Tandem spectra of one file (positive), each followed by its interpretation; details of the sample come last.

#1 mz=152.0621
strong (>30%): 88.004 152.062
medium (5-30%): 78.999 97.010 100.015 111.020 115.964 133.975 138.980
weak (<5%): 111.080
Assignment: Not annotated. Elutes at 5.9 min.

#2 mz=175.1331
strong (>30%): 69.070 [C5H9+ (C4H10O3 lost)] 81.070 [C6H9+ (C3H10O3 lost)] 93.070 [C7H9+ (C2H10O3 lost)] 97.101 [C7H13+ (C2H6O3 lost)] 121.101 [C9H13+ (3 H2O lost)] 139.112 [C9H15O+ (2 H2O lost)]
medium (5-30%): 55.055 [C4H7+ (C5H12O3 lost)] 95.086 [C7H11+ (C2H8O3 lost)] 97.065 [C6H9O+ (C3H10O2 lost)] 115.076 [C6H11O2+ (C3H8O lost)]
Assignment: Likely formula C9H18O3 ([M+H]+, ion C9H19O3+). (p = 0.97). Elutes at 5.9 min.
Ranked candidates for C9H18O3 [M+H]+: 0.11 9-Hydroxynonanoic acid, O=C(O)CCCCCCCCO; 0.04 Nonanoic acid, 3-hydroxy-, (S)-, CCCCCCC(O)CC(=O)O; 0.85 not listed

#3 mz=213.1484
strong (>30%): 71.050 [C4H7O+ (C8H14O2 lost)] 97.065 [C6H9O+ (C6H12O2 lost)] 195.138 [C12H19O2+ (H2O lost)] 213.149 [precursor]
medium (5-30%): 81.070 [C6H9+ (C6H12O3 lost)] 83.086 [C6H11+ (C6H10O3 lost)] 93.070 [C7H9+ (C5H12O3 lost)] 97.101 [C7H13+ (C5H8O3 lost)] 125.096 [C8H13O+ (C4H8O2 lost)] 149.133 [C11H17+ (CH2O2 + H2O lost)]
Assignment: Ion formula C12H21O3+; adduct and structure open. (p = 1.00). Elutes at 6.2 min.

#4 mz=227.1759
strong (>30%): 86.097 [C5H12N+ (C7H11NO2 lost)] 182.154 [C11H20NO+ (CH3NO lost)] 227.176 [precursor]
medium (5-30%): 114.091 [C6H12NO+ (C6H11NO lost)] 154.159 [C10H20N+ (C2H3NO2 lost)] 199.181 [C11H23N2O+ (CO lost)]
weak (<5%): 72.045 98.096
Assignment: Ion formula C12H23N2O2+; adduct and structure open. Class: Carboxylic acids and derivatives. (p = 1.00). Elutes at 6.3 min.

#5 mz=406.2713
strong (>30%): 86.097 [C5H12N+] 120.081 [C8H10N+] 146.118 [C7H16NO2+] 233.165 [C14H21N2O+ (C8H15NO3 lost)]
medium (5-30%): 259.202 [C13H27N2O3+ (C9H9NO lost)] 261.160 [C15H21N2O2+ (C7H15NO2 lost)]
weak (<5%): 233.188
Assignment: Likely formula C22H35N3O4 ([M+H]+, ion C22H36N3O4+). Class: Polypeptides. (p = 0.99). Elutes at 6.4 min.

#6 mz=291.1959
strong (>30%): 81.070 [C6H9+] 109.065 [C7H9O+ (C11H18O2 lost)] 273.185 [C18H25O2+ (H2O lost)] 291.195 [precursor]
medium (5-30%): 105.070 [C8H9+ (C10H18O3 lost)] 119.086 [C9H11+ (C9H16O3 lost)] 121.065 [C8H9O+ (C10H18O2 lost)] 121.101 [C9H13+ (C9H14O3 lost)] 135.081 [C9H11O+ (C9H16O2 lost)] 149.096 [C10H13O+ (C8H14O2 lost)]
Assignment: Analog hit: FA 18:2;O3 | [M+H-2H2O]+ | delta -2.0157 | -H2. Ion formula C18H27O3+. Treat the relationship as a lead only. Elutes at 6.4 min.

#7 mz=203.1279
strong (>30%): 81.070 [C6H9+ (C4H10O4 lost)] 121.101 [C9H13+ (CH6O4 lost)] 139.112 [C9H15O+ (CH2O2 + H2O lost)] 203.128 [precursor]
medium (5-30%): 69.070 [C5H9+ (C5H10O4 lost)] 93.070 [C7H9+ (C3H10O4 lost)] 95.086 [C7H11+ (C3H8O4 lost)] 97.065 [C6H9O+ (C4H10O3 lost)] 97.101 [C7H13+ (C3H6O4 lost)] 185.118
Assignment: Level 2: Sebacic acid | C10H18O4 | [M+H]+ | O=C(O)CCCCCCCCC(=O)O Lipid shorthand: FA 10:1;O2. Belongs to Fatty Acyls. Elutes at 6.8 min.

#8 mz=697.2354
strong (>30%): 135.044 [C8H7O2+] 173.060 [C11H9O2+] 185.060 [C12H9O2+] 203.071 [C12H11O3+] 215.071 [C13H11O3+] 233.081 [C13H13O4+]
medium (5-30%): 81.034 [C5H5O+] 85.029 [C4H5O2+] 157.065 [C11H9O+] 187.077
Assignment: Ion formula C32H41O17+; adduct and structure open. (p = 0.98). Elutes at 6.8 min.

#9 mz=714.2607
strong (>30%): 85.029 [C4H5O2+] 135.044 [C8H7O2+] 203.071 [C12H11O3+] 233.081 [C13H13O4+]
medium (5-30%): 97.029 [C5H5O2+] 127.039 [C6H7O3+] 145.050 [C6H9O4+] 173.060 [C11H9O2+] 185.060 [C12H9O2+] 215.071 [C13H11O3+]
Assignment: Likely formula C32H40O17 ([M+NH4]+, ion C32H44NO17+). (p = 0.99). Elutes at 6.8 min.
Ranked candidates for C32H40O17 [M+NH4]+: 0.18 Sesamolinol 4'-O-b-glucosyl (1->6)-O-b-glucoside, COc1cc(OC2OCC3C(c4ccc5c(c4)OCO5)OCC23)ccc1OC1OC(COC2OC(CO)C(O)C(O)C2O)C(O)C(O)C1O; 0.82 not listed

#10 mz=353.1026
strong (>30%): 151.039 [C8H7O3+] 185.060 [C12H9O2+ (C8H8O4 lost)] 335.092 [C20H15O5+ (H2O lost)]
medium (5-30%): 135.044 [C8H7O2+] 137.024 [C7H5O3+] 186.068 [C12H10O2+•] 277.086 [C18H13O3+ (C2H4O3 lost)] 293.081 [C18H13O4+ (C2H4O2 lost)] 305.081 [C19H13O4+ (CH4O2 lost)] 323.091 [C19H15O5+ (CH2O lost)]
Assignment: Ion formula C20H17O6+; adduct and structure open. (p = 1.00). Elutes at 6.9 min.

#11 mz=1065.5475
strong (>30%): 85.029 [C4H5O2+] 97.029 [C5H5O2+] 127.039 [C6H7O3+] 145.050 [C6H9O4+] 255.211 [C19H27+] 273.221 [C19H29O+]
medium (5-30%): 91.039 [C3H7O3+] 115.075 [C6H11O2+] 161.133 [C12H17+] 163.060 [C6H11O5+]
Assignment: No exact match. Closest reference: Shatavarin I, CC(CCC1(O)OC2CC3C4CCC5CC(OC6OC(CO)C(OC7OC(C)C(O)C(O)C7O)C(O)C6OC6OC(CO)C(O)C(O)C6O)CCC5(C)C4CCC3(C)C2C1C)COC1OC(CO)C(O)C(O)C1O ([M+H]+ 1067.5633), shifted by -2.0157 (-H2). Formula C51H84O23, [M+H]+. Treat the relationship as a lead only. Elutes at 6.9 min.

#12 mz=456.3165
strong (>30%): 57.034 [C3H5O+] 89.060 [C4H9O2+] 133.086 [C6H13O3+]
medium (5-30%): 59.050 [C3H7O+] 87.044 [C4H7O2+] 99.081 [C6H11O+] 157.123 [C9H17O2+] 177.113 [C8H17O4+] 283.175 [C12H27O7+ (C9H19NO2 lost)]
weak (<5%): 296.896
Assignment: Likely formula C21H42O9 ([M+NH4]+, ion C21H46NO9+). (p = 0.97). Elutes at 7.0 min.
Ranked candidates for C21H42O9 [M+NH4]+: 0.17 C=CCOCC(C)OCC(C)OCCOCCOCCOCCOCCOCCO (in silico); 0.83 not listed

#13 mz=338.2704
strong (>30%): 62.061 [C2H8NO+] 320.259 [C20H34NO2+ (H2O lost)]
medium (5-30%): 57.034 [C3H5O+] 71.086 [C5H11+] 81.070 [C6H9+] 196.134 [C11H18NO2+ (C9H18O lost)] 214.144 [C11H20NO3+ (C9H16 lost)] 222.186 [C14H24NO+ (C6H12O2 lost)] 240.196 [C14H26NO2+ (C6H10O lost)] 338.269 [precursor]
Assignment: Ion formula C20H36NO3+; adduct and structure open. (p = 1.00). Elutes at 7.1 min.

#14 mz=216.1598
strong (>30%): 62.061 [C2H8NO+ (C9H14O2 lost)] 198.149 [C11H20NO2+ (H2O lost)]
medium (5-30%): 67.055 [C5H7+ (C6H15NO3 lost)] 72.081 [C4H10N+ (C7H12O3 lost)] 109.101 [C8H13+ (C3H9NO3 lost)] 133.930 151.940 173.118 [C9H17O3+ (C2H5N lost)] 199.133 [C11H19O3+ (NH3 lost)] 216.160 [precursor]
Assignment: Ion formula C11H22NO3+; adduct and structure open. Class: Organonitrogen compounds. Possibly formed in the source. (p = 1.00). Elutes at 7.1 min.

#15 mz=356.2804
strong (>30%): 62.061 [C2H8NO+] 198.149 [C11H20NO2+ (C9H18O2 lost)] 216.160 [C11H22NO3+ (C9H16O lost)] 320.259 [C20H34NO2+ (2 H2O lost)] 338.270 [C20H36NO3+ (H2O lost)]
medium (5-30%): 109.101 [C8H13+] 199.133 [C11H19O3+ (C9H19NO lost)] 226.180 [C13H24NO2+ (C7H14O2 lost)] 238.181 [C14H24NO2+ (C6H14O2 lost)] 277.217 [C18H29O2+ (C2H9NO2 lost)]
Assignment: Likely formula C20H37NO4 ([M+H]+, ion C20H38NO4+). Class: Organonitrogen compounds. (p = 0.91). Elutes at 7.2 min.

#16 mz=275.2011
strong (>30%): 275.201 [precursor]
medium (5-30%): 91.054 [C7H7+ (C11H20O2 lost)] 93.070 [C7H9+ (C11H18O2 lost)] 105.070 [C8H9+ (C10H18O2 lost)] 107.086 [C8H11+ (C10H16O2 lost)] 119.086 [C9H11+ (C9H16O2 lost)] 133.101 [C10H13+ (C8H14O2 lost)] 145.101 [C11H13+ (C7H14O2 lost)] 147.117 [C11H15+ (C7H12O2 lost)] 257.190 [C18H25O+ (H2O lost)]
Assignment: Ion formula C18H27O2+; adduct and structure open. Class: Fatty Acyls. (p = 1.00). Elutes at 7.2 min.

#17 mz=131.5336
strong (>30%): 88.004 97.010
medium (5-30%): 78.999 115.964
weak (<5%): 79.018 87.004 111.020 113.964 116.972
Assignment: Unknown. Elutes at 7.3 min.

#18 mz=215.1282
strong (>30%): 71.050 [C4H7O+ (C7H12O3 lost)]
medium (5-30%): 81.070 [C6H9+ (C5H10O4 lost)] 109.101 [C8H13+ (C3H6O4 lost)] 133.101 [C10H13+ (CH6O4 lost)] 151.112 [C10H15O+ (CH2O2 + H2O lost)] 215.128 [precursor]
weak (<5%): 91.054 95.086 [C7H11+ (C4H8O4 lost)] 107.086 137.133
Assignment: Likely formula C11H18O4 ([M+H]+, ion C11H19O4+). (p = 0.77). Elutes at 7.4 min.

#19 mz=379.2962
strong (>30%): 72.081 [C4H10N+] 344.259 [C22H34NO2+ (H2O + NH3 lost)] 361.286 [C22H37N2O2+ (H2O lost)] 379.296 [precursor]
medium (5-30%): 67.055 [C5H7+] 81.070 [C6H9+] 147.080 [C10H11O+] 175.076 [C11H11O2+] 245.190 [C17H25O+ (C5H14N2O2 lost)] 273.185
Assignment: Likely formula C22H38N2O3 ([M+H]+, ion C22H39N2O3+). (p = 0.89). Elutes at 7.4 min.

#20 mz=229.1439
strong (>30%): 147.117 [C11H15+ (CH6O4 lost)] 165.128 [C11H17O+ (CH2O2 + H2O lost)] 229.144 [precursor]
medium (5-30%): 81.070 [C6H9+ (C6H12O4 lost)] 105.070 [C8H9+ (C4H12O4 lost)] 119.086 [C9H11+ (C3H10O4 lost)] 123.117 [C9H15+ (C3H6O4 lost)] 157.101 [C12H13+ (H8O4 lost)] 175.112 [C12H15O+ (3 H2O lost)] 211.133
Assignment: Level 3: C12H20O4 | [M+H]+ | FA 12:2;O2 or isomer. (fatty acid). Elutes at 7.5 min.

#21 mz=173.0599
strong (>30%): 115.054 [C9H7+ (C2H2O2 lost)] 143.049 [C10H7O+ (CH2O lost)] 173.060 [precursor]
medium (5-30%): 150.014 161.060
weak (<5%): 100.112 109.101 117.070 [C9H9+ (C2O2 lost)] 122.019 132.004
Assignment: Ion formula C11H9O2+; adduct and structure open. (p = 1.00). Elutes at 7.5 min.

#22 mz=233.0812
strong (>30%): 173.060 [C11H9O2+ (C2H4O2 lost)] 185.060 [C12H9O2+ (CH4O2 lost)] 215.070 [C13H11O3+ (H2O lost)]
medium (5-30%): 129.070 [C10H9+ (C3H4O4 lost)] 135.044 [C8H7O2+ (C5H6O2 lost)] 143.049 [C10H7O+ (C3H6O3 lost)] 157.065 [C11H9O+ (C2H4O3 lost)] 186.068 187.075 [C12H11O2+ (CH2O2 lost)] 233.082 [precursor]
Assignment: Ion formula C13H13O4+; adduct and structure open. Class: Benzodioxoles. (p = 1.00). Elutes at 7.5 min.

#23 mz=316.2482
strong (>30%): 85.029 [C4H5O2+] 316.249 [precursor]
medium (5-30%): 60.081 [C3H10N+] 257.175 [C14H25O4+ (C3H9N lost)]
weak (<5%): 113.964 128.950 131.930 144.102 [C7H14NO2+ (C10H20O2 lost)] 149.940 155.143 [C10H19O+ (C7H15NO3 lost)]
Assignment: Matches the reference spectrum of CAR 10:0: C17H33NO4, ion [M+H]+. Compound class: acylcarnitine. Elutes at 7.6 min.

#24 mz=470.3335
strong (>30%): 57.034 [C3H5O+] 59.050 [C3H7O+] 89.060 [C4H9O2+] 157.123 [C9H17O2+]
medium (5-30%): 81.071 [C6H9+] 91.890 99.081 [C6H11O+] 115.076 [C6H11O2+] 133.086 [C6H13O3+] 239.150 [C10H23O6+]
Assignment: Likely formula C22H44O9 ([M+NH4]+, ion C22H48NO9+). Class: Organooxygen compounds. (p = 0.96). Elutes at 7.6 min.
Ranked candidates for C22H44O9 [M+NH4]+: 0.20 C=CCOCC(C)OCC(C)OCC(C)OCCOCCOCCOCCOCCO (in silico); 0.80 not listed

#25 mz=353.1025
strong (>30%): 151.039 [C8H7O3+] 185.060 [C12H9O2+ (C8H8O4 lost)] 305.081 [C19H13O4+ (CH4O2 lost)]
medium (5-30%): 135.044 [C8H7O2+] 137.024 186.067 277.086 [C18H13O3+ (C2H4O3 lost)] 293.081 [C18H13O4+ (C2H4O2 lost)] 323.091 [C19H15O5+ (CH2O lost)] 335.091 [C20H15O5+ (H2O lost)]
Assignment: Level 3: related to the [M+H-H2O]+ ion of Sesamin, c1cc2c(cc1C1OCC3C(c4ccc5c(c4)OCO5)OCC13)OCO2, with +O (+15.9949 Da). That gives C20H17O6+. The link is tentative. Elutes at 7.6 min.

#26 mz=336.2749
strong (>30%): 57.034 [C3H5O+] 157.123 [C9H17O2+ (C8H21NO3 lost)] 291.217 [C15H31O5+ (C2H7N lost)]
medium (5-30%): 59.050 [C3H7O+] 81.070 [C6H9+] 99.081 [C6H11O+] 101.096 [C6H13O+] 115.076 [C6H11O2+] 117.091 [C6H13O2+]
weak (<5%): 296.909
Assignment: Ion formula C17H38NO5+; adduct and structure open. Class: Organooxygen compounds. (p = 0.95). Elutes at 7.7 min.

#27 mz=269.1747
strong (>30%): 67.055 [C5H7+] 79.055 [C6H7+ (C9H18O4 lost)] 81.070 [C6H9+ (C9H16O4 lost)] 93.070 [C7H9+ (C8H16O4 lost)] 107.086 [C8H11+ (C7H14O4 lost)] 149.133 [C11H17+ (C4H8O4 lost)] 159.117 [C12H15+ (C3H10O4 lost)] 177.128 [C12H17O+ (C3H8O3 lost)] 269.175 [precursor]
medium (5-30%): 83.086 [C6H11+ (C9H14O4 lost)]
Assignment: Ion formula C15H25O4+; adduct and structure open. (p = 1.00). Elutes at 7.7 min.

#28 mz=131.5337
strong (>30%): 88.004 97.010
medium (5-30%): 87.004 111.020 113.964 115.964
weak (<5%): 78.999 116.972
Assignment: Unassigned. Elutes at 7.7 min.

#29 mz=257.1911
strong (>30%): 131.086 [C10H11+ (C8H14O lost)] 145.102 [C11H13+ (C7H12O lost)] 159.117 [C12H15+ (C6H10O lost)] 239.182 257.190 [precursor]
medium (5-30%): 81.070 [C6H9+ (C12H16O lost)] 95.086 [C7H11+ (C11H14O lost)] 157.101 [C12H13+ (C6H12O lost)] 171.117 [C13H15+ (C5H10O lost)] 197.134
Assignment: Ion formula C18H25O+; adduct and structure open. (p = 1.00). Elutes at 7.7 min.

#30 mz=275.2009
strong (>30%): 133.101 [C10H13+ (C8H14O2 lost)] 275.201 [precursor]
medium (5-30%): 81.070 [C6H9+ (C12H18O2 lost)] 91.054 [C7H7+ (C11H20O2 lost)] 105.070 [C8H9+ (C10H18O2 lost)] 107.086 [C8H11+ (C10H16O2 lost)] 119.086 [C9H11+ (C9H16O2 lost)] 145.101 [C11H13+ (C7H14O2 lost)] 147.117 [C11H15+ (C7H12O2 lost)] 257.190 [C18H25O+ (H2O lost)]
Assignment: Ion formula C18H27O2+; adduct and structure open. Class: Fatty Acyls. Possibly formed in the source. (p = 1.00). Elutes at 7.7 min.

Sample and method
Instrument: Q Exactive
Method: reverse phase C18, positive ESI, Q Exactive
Material: Burger
Extract: methanol-water 1:1
Study: Burger ingredients common human diet
